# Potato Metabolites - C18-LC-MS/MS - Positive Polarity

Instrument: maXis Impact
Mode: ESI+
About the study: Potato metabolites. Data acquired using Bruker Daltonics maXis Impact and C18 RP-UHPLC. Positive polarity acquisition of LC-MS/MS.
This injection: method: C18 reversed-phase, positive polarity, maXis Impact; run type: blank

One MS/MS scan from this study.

{"title": 1, "precursor_mz": 360.1494, "charge_state": "1+", "rt_seconds": 19, "mz": [85.030, 87.045, 91.040, 97.029, 98.065, 98.978, 99.044, 99.980, 100.048, 101.025, 109.028, 115.038, 117.046, 127.039, 133.050, 145.049, 146.025, 147.057, 158.977, 158.997, 163.059, 173.027, 177.987, 182.056, 201.005, 219.024, 241.086, 243.021], "intensity": [51, 8, 8, 28, 11, 7, 23, 7, 9, 23, 30, 14, 8, 100, 11, 72, 8, 9, 8, 14, 17, 8, 9, 9, 8, 8, 7, 11], "annotation": ["", "C4H7O2+", "", "C5H5O2+", "", "", "C5H7O2+", "", "", "", "C6H5O2+", "C5H7O3+", "", "C6H7O3+", "C5H9O4+", "C6H9O4+", "", "", "CH3O9+", "", "C6H11O5+", "", "", "", "", "", "", ""]}
Interpretation: The ion is C12H26NO11+.
